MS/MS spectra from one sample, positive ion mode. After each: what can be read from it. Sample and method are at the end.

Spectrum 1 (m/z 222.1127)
strong (>30%): 58.066 [C3H8N+] 119.049 [C8H7O+] 149.023 [C8H5O3+] 178.123 [C11H16NO+] 222.113 [C12H16NO3+ (precursor)]
medium (5-30%): 91.054 [C7H7+] 135.044 [C8H7O2+] 163.039 [C9H7O3+] 189.962 207.972
Annotation: Ion formula C12H16NO3+; adduct and structure open. (p = 1.00). RT = 0.4 min.
Ranked candidates for C12H16NO3 [M]+: C[N+](C)(C)CC(=O)c1ccc(C(=O)O)cc1 (in silico) 0.09; C[N+](C)(C)C(C(=O)O)C(=O)c1ccccc1 (in silico) 0.07; other 0.84

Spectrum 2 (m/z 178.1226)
strong (>30%): 119.049 [C8H7O+] 178.123 [C11H16NO+ (precursor)]
medium (5-30%): 58.066 [C3H8N+] 91.054 [C7H7+]
weak (<5%): 59.073 73.029 88.022 120.052 149.023 155.974
Annotation: Ion formula C11H16NO+; adduct and structure open. Class: Benzene and substituted derivatives. (p = 1.00). RT = 0.7 min.
Ranked candidates for C11H16NO [M]+: (3-formylphenyl)methyl-trimethylazanium, C[N+](C)(C)Cc1cccc(C=O)c1 0.18; (2-formylphenyl)methyl-trimethylazanium, C[N+](C)(C)Cc1ccccc1C=O 0.18; trimethyl(phenacyl)azanium, C[N+](C)(C)CC(=O)c1ccccc1 0.16; (4-formylphenyl)methyl-trimethylazanium, C[N+](C)(C)Cc1ccc(C=O)cc1 0.04; other 0.44

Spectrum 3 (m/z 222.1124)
strong (>30%): 58.066 [C3H8N+] 119.049 [C8H7O+] 149.023 [C8H5O3+] 178.123 [C11H16NO+] 222.113 [C12H16NO3+ (precursor)]
medium (5-30%): 59.073 91.054 [C7H7+] 135.044 [C8H7O2+] 163.039 [C9H7O3+] 177.054 [C10H9O3+]
Annotation: Ion formula C12H16NO3+; adduct and structure open. (p = 1.00). RT = 1.1 min.
Ranked candidates for C12H16NO3 [M]+: C[N+](C)(C)CC(=O)c1ccc(C(=O)O)cc1 (in silico) 0.09; C[N+](C)(C)C(C(=O)O)C(=O)c1ccccc1 (in silico) 0.07; other 0.84

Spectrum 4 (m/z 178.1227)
strong (>30%): 119.049 [C8H7O+] 178.123 [C11H16NO+ (precursor)]
medium (5-30%): 58.066 [C3H8N+] 91.054 [C7H7+]
weak (<5%): 59.073 73.029 120.053 149.023 155.975 172.952
Annotation: Ion formula C11H16NO+; adduct and structure open. Class: Benzene and substituted derivatives. (p = 1.00). RT = 1.7 min.
Ranked candidates for C11H16NO [M]+: (3-formylphenyl)methyl-trimethylazanium, C[N+](C)(C)Cc1cccc(C=O)c1 0.18; (2-formylphenyl)methyl-trimethylazanium, C[N+](C)(C)Cc1ccccc1C=O 0.18; trimethyl(phenacyl)azanium, C[N+](C)(C)CC(=O)c1ccccc1 0.16; (4-formylphenyl)methyl-trimethylazanium, C[N+](C)(C)Cc1ccc(C=O)cc1 0.04; other 0.44

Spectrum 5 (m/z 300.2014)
strong (>30%): 89.060 [C4H9O2+] 133.086 [C6H13O3+] 283.175 [C12H27O7+]
medium (5-30%): 177.112
weak (<5%): 129.105 195.123 268.280 284.179
Annotation: C12H26O7, seen as [M+NH4]+; assigned to Hexaethylene glycol, OCCOCCOCCOCCOCCOCCO. Class: Organooxygen compounds. (p = 0.94). RT = 1.8 min.
Ranked candidates for C12H26O7 [M+NH4]+: Hexaethylene glycol, OCCOCCOCCOCCOCCOCCO 0.94; other 0.06

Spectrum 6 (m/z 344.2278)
strong (>30%): 89.060 [C4H9O2+] 133.085 [C6H13O3+] 327.202 [C14H31O8+]
medium (5-30%): 107.121 151.836 163.076 [C10H11O2+] 177.112 [C8H17O4+] 237.281
weak (<5%): 88.059
Annotation: C14H30O8, seen as [M+NH4]+; assigned to heptaethylene glycol, OCCOCCOCCOCCOCCOCCOCCO. Class: Organooxygen compounds. (p = 0.94). RT = 1.8 min.
Ranked candidates for C14H30O8 [M+NH4]+: heptaethylene glycol, OCCOCCOCCOCCOCCOCCOCCO 0.94; other 0.06

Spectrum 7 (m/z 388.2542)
strong (>30%): 89.060 [C4H9O2+] 133.086 [C6H13O3+]
medium (5-30%): 87.044 [C4H7O2+] 177.112 [C8H17O4+] 371.228 [C16H35O9+]
weak (<5%): 131.070 221.139 283.176
Annotation: C16H34O9, seen as [M+NH4]+; assigned to Octaethylene glycol, OCCOCCOCCOCCOCCOCCOCCOCCO. (p = 0.90). RT = 1.9 min.
Ranked candidates for C16H34O9 [M+NH4]+: Octaethylene glycol, OCCOCCOCCOCCOCCOCCOCCOCCO 0.90; other 0.10

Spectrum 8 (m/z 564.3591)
strong (>30%): 89.060 [C4H9O2+] 133.086 [C6H13O3+]
medium (5-30%): 87.044 [C4H7O2+] 177.112 [C8H17O4+]
weak (<5%): 107.070 131.070 [C6H11O3+] 447.348 547.330 [C24H51O13+]
Annotation: Neutral formula C24H50O13 ([M+NH4]+); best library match dodecaethylene glycol, SMILES OCCOCCOCCOCCOCCOCCOCCOCCOCCOCCOCCOCCO. Isomers are not excluded. RT = 2.0 min

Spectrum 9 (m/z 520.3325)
strong (>30%): 89.060 [C4H9O2+] 133.086 [C6H13O3+]
medium (5-30%): 87.044 [C4H7O2+] 177.112 [C8H17O4+]
weak (<5%): 447.346 503.304 [C22H47O12+]
Annotation: [M+NH4]+ of undecaethylene glycol (C22H46O12); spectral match. OCCOCCOCCOCCOCCOCCOCCOCCOCCOCCOCCO. RT = 2.0 min

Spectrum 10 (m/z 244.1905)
strong (>30%): 226.180 [C13H24NO2+]
medium (5-30%): 81.070 [C6H9+] 83.086 [C6H11+] 95.086 [C7H11+] 97.101 [C7H13+] 107.086 [C8H11+] 163.148 [C12H19+] 180.175 [C12H22N+] 227.184
weak (<5%): 121.101 [C9H13+]
Annotation: C13H26NO3+; most likely C13H25NO3 as [M+H]+. No structure assigned. (p = 0.99). RT = 2.2 min.
Ranked candidates for C13H25NO3 [M+H]+: 13-amino-13-oxotridecanoic acid, NC(=O)CCCCCCCCCCCC(=O)O (in silico) 0.21; other 0.79

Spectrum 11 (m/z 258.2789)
strong (>30%): 240.269 [C16H34N+]
medium (5-30%): 55.055 [C4H7+] 57.070 [C4H9+] 69.070 [C5H9+] 83.086 [C6H11+] 97.101 [C7H13+] 241.272 258.279 [C16H36NO+ (precursor)]
weak (<5%): 71.086 [C5H11+] 142.123
Annotation: C16H36NO+; most likely C16H35NO as [M+H]+. No structure assigned. (p = 0.99). RT = 2.3 min.
Ranked candidates for C16H35NO [M+H]+: 1-aminohexadecan-2-ol, CCCCCCCCCCCCCCC(O)CN 0.22; CCCCCCCCCCCCC(O)CCCN (in silico) 0.03; other 0.75

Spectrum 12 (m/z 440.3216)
strong (>30%): 59.050 [C3H7O+] 115.075 [C6H11O2+] 117.091 [C6H13O2+]
medium (5-30%): 57.034 [C3H5O+] 90.977 97.065 [C6H9O+] 158.964 175.133 [C9H19O3+]
weak (<5%): 101.096 231.159 [C12H23O4+]
Annotation: C21H46NO8+; most likely C21H42O8 as [M+NH4]+. No structure assigned. Class: Organooxygen compounds. (p = 0.98). RT = 2.3 min.
Ranked candidates for C21H42O8 [M+NH4]+: CC(O)COC(C)COC(C)COC(C)COC(C)COC(C)COCC1CO1 (in silico) 0.10; CC(=O)COC(C)COC(C)COC(C)COC(C)COC(C)COC(C)CO (in silico) 0.03; other 0.87

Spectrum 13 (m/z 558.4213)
strong (>30%): 59.050 [C3H7O+] 117.091 [C6H13O2+]
medium (5-30%): 57.034 [C3H5O+] 115.075 [C6H11O2+] 175.133 [C9H19O3+] 233.175 [C12H25O4+]
weak (<5%): 60.053 101.096 447.347
Annotation: C27H56O10, seen as [M+NH4]+; assigned to PPG (9), CC(O)COC(C)COC(C)COC(C)COC(C)COC(C)COC(C)COC(C)COC(C)CO. Class: Organooxygen compounds. (p = 0.97). RT = 2.3 min.
Ranked candidates for C27H56O10 [M+NH4]+: PPG (9), CC(O)COC(C)COC(C)COC(C)COC(C)COC(C)COC(C)COC(C)COC(C)CO 0.97; other 0.03

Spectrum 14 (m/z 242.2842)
strong (>30%): 242.284 [C16H36N+ (precursor)]
medium (5-30%): 57.070 [C4H9+] 71.086 [C5H11+] 130.159 [C8H20N+]
weak (<5%): 69.070 [C5H9+] 81.070 83.086 95.085 113.060 123.117
Annotation: Ion formula C16H36N+; adduct and structure open. Class: Organonitrogen compounds. (p = 1.00). RT = 2.4 min

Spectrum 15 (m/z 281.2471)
strong (>30%): 57.070 [C4H9+] 67.055 [C5H7+] 81.070 [C6H9+] 83.086 [C6H11+] 95.086 [C7H11+] 109.101 [C8H13+] 121.101 [C9H13+] 281.247 [C18H33O2+ (precursor)]
medium (5-30%): 71.049 [C4H7O+] 123.117 [C9H15+]
Annotation: Ion formula C18H33O2+; adduct and structure open. (p = 1.00). RT = 2.4 min

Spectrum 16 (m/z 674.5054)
strong (>30%): 59.050 [C3H7O+] 117.091 [C6H13O2+]
medium (5-30%): 57.034 [C3H5O+] 115.075 [C6H11O2+] 175.133 [C9H19O3+] 233.175 [C12H25O4+]
weak (<5%): 60.053 101.096 447.346
Annotation: C33H68O12, seen as [M+NH4]+; assigned to PPG (11), CC(O)COC(C)COC(C)COC(C)COC(C)COC(C)COC(C)COC(C)COC(C)COC(C)COC(C)CO. Class: Organooxygen compounds. (p = 0.94). RT = 2.4 min.
Ranked candidates for C33H68O12 [M+NH4]+: PPG (11), CC(O)COC(C)COC(C)COC(C)COC(C)COC(C)COC(C)COC(C)COC(C)COC(C)COC(C)CO 0.94; other 0.06

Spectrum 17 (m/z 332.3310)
strong (>30%): 91.054 [C7H7+] 332.331 [C23H42N+ (precursor)]
medium (5-30%): 58.066 [C3H8N+] 149.060 240.269 [C16H34N+]
weak (<5%): 57.070 92.058 95.085 128.953 241.272
Annotation: Benzyl-dimethyl-tetradecylammonium, CCCCCCCCCCCCCC[N+](C)(C)Cc1ccccc1 or a close isomer (C23H42N, [M]+). Class: Benzene and substituted derivatives. (p = 0.95). RT = 2.5 min.
Ranked candidates for C23H42N [M]+: Benzyl-dimethyl-tetradecylammonium, CCCCCCCCCCCCCC[N+](C)(C)Cc1ccccc1 0.95; other 0.05

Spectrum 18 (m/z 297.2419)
strong (>30%): 95.049 [C6H7O+] 221.190 [C15H25O+]
medium (5-30%): 69.070 [C5H9+] 81.070 [C6H9+] 83.086 [C6H11+] 95.086 [C7H11+] 109.065 [C7H9O+] 109.101 [C8H13+] 279.232 [C18H31O2+] 283.030
Annotation: Ion formula C18H33O3+; adduct and structure open. (p = 0.98). RT = 2.6 min

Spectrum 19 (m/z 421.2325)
strong (>30%): 146.982 [C2H5NaO4P+] 421.233 [C18H39NaO7P+ (precursor)]
medium (5-30%): 80.948 90.977 203.044 [C6H13NaO4P+] 221.055 [C6H15NaO5P+] 321.144 [C12H27NaO6P+]
weak (<5%): 158.964 216.923 226.952
Annotation: C18H39NaO7P+; most likely C18H39O7P as [M+Na]+. No structure assigned. (p = 0.97). RT = 2.6 min.
Ranked candidates for C18H39O7P [M+Na]+: Tri(butoxyethyl)phosphate, CCCCOCCOP(=O)(OCCOCCCC)OCCOCCCC 0.17; other 0.83

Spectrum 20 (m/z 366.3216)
strong (>30%): 89.060 133.086 195.123 [C8H19O5+]
medium (5-30%): 57.070 [C4H9+] 71.086 [C5H11+] 85.101 [C6H13+] 107.071 [C4H11O3+] 149.023 177.112 349.295 [C19H41O5+]
Annotation: C19H44NO5+; most likely C19H40O5 as [M+NH4]+. No structure assigned. Class: Organooxygen compounds. (p = 0.97). RT = 2.6 min.
Ranked candidates for C19H40O5 [M+NH4]+: 2-[2-[2-(2-undecoxyethoxy)ethoxy]ethoxy]ethanol, CCCCCCCCCCCOCCOCCOCCOCCO 0.49; other 0.51

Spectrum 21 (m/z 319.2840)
strong (>30%): 89.060 151.097 [C6H15O4+]
medium (5-30%): 57.070 [C4H9+] 64.978 69.070 71.086 [C5H11+] 85.101 [C6H13+] 90.977 133.086 235.044
Annotation: [M+H]+ of C18H38O4. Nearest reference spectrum Triethylene Glycol Monododecyl Ether, CCCCCCCCCCCCOCCOCCOCCO; the fit is partial, so an isomer is as likely. Branching and double-bond position are not determined by this spectrum. RT = 2.7 min

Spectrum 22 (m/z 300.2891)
strong (>30%): 62.061 [C2H8NO+]
medium (5-30%): 57.070 [C4H9+] 71.086 [C5H11+] 85.101 [C6H13+] 89.060 95.085 [C7H11+] 129.988 283.262 [C18H35O2+] 300.289 [C18H38NO2+ (precursor)]
weak (<5%): 109.101 [C8H13+]
Annotation: Putatively Palmitoylethanolamide (C18H37NO2, [M+H]+): CCCCCCCCCCCCCCCC(=O)NCCO Shorthand NAE 16:0. Chain isomers are possible. RT = 2.7 min

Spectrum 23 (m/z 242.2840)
strong (>30%): 57.070 [C4H9+] 242.284 [C16H36N+ (precursor)]
medium (5-30%): 71.086 [C5H11+] 85.101 [C6H13+] 106.951 175.034
weak (<5%): 50.009 69.981 177.980 226.081
Annotation: Ion formula C16H36N+; adduct and structure open. Class: Organonitrogen compounds. (p = 1.00). RT = 2.9 min

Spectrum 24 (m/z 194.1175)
strong (>30%): 135.044 [C8H7O2+] 194.118 [C11H16NO2+ (precursor)]
medium (5-30%): 58.066 [C3H8N+] 89.060 149.060 [C9H9O2+]
weak (<5%): 59.050 [C3H7O+] 107.049 121.075 133.086 136.047
Annotation: Ion formula C11H16NO2+; adduct and structure open. (p = 1.00). RT = 3.0 min.
Ranked candidates for C11H16NO2 [M]+: (4-carboxyphenyl)methyl-trimethylazanium, C[N+](C)(C)Cc1ccc(C(=O)O)cc1 0.38; other 0.62

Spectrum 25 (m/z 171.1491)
strong (>30%): 62.982 72.045 [C3H6NO+] 89.071 [C3H9N2O+] 171.149 [C9H19N2O+ (precursor)]
medium (5-30%): 83.086 [C6H11+] 87.044 129.988 130.061
weak (<5%): 55.055 130.159
Annotation: C9H19N2O+; most likely C9H18N2O as [M+H]+. No structure assigned. (p = 0.95). RT = 3.1 min.
Ranked candidates for C9H18N2O [M+H]+: 3-Cyclohexyl-1,1-dimethylurea, CN(C)C(=O)NC1CCCCC1 0.16; other 0.84

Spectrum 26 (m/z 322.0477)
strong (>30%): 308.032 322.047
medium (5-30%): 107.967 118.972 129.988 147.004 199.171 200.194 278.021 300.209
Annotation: No confident match or formula. RT = 3.1 min

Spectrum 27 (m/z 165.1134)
strong (>30%): 83.061 [C4H7N2+] 124.087 [C6H10N3+] 148.087 [C8H10N3+] 165.114 [C8H13N4+ (precursor)]
medium (5-30%): 107.060 [C6H7N2+] 125.071
weak (<5%): 59.061
Annotation: Ion formula C8H13N4+; adduct and structure open. (p = 1.00). RT = 3.3 min

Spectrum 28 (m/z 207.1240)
strong (>30%): 165.114 [C8H13N4+]
medium (5-30%): 73.065 [C4H9O+] 83.060 [C4H7N2+] 84.960 124.087 [C6H10N3+] 148.087 [C8H10N3+] 166.097 [C8H12N3O+] 207.125 [C10H15N4O+ (precursor)]
weak (<5%): 143.996 190.096
Annotation: Ion formula C10H15N4O+; adduct and structure open. (p = 0.99). RT = 3.3 min

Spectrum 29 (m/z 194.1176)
strong (>30%): 135.044 [C8H7O2+] 194.117 [C11H16NO2+ (precursor)]
medium (5-30%): 58.066 [C3H8N+] 59.050 [C3H7O+] 89.060 149.060 [C9H9O2+]
weak (<5%): 124.087 133.086 138.066 156.849
Annotation: Ion formula C11H16NO2+; adduct and structure open. (p = 0.99). RT = 3.4 min.
Ranked candidates: (3-carboxyphenyl)methyl-trimethylazanium, C[N+](C)(C)Cc1cccc(C(=O)O)c1 as [M]+ 0.22; (4-carboxyphenyl)methyl-trimethylazanium, C[N+](C)(C)Cc1ccc(C(=O)O)cc1 as [M]+ 0.17; 1,3-Benzodioxolylbutanamine, CCC(N)Cc1ccc2c(c1)OCO2 as [M+H]+ 0.11; C[N+](C)(C)CC(=O)c1ccc(O)cc1 as [M]+ (in silico) 0.03; other 0.47

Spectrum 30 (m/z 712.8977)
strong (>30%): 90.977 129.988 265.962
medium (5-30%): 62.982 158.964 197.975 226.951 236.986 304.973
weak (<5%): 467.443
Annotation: No annotation. RT = 3.5 min

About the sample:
Mass spectrometer: Q Exactive
Run type: blank
Method: C18 RP UHPLC positive, Q Exactive
Project: Neurogerm Core buffer-stored samples.
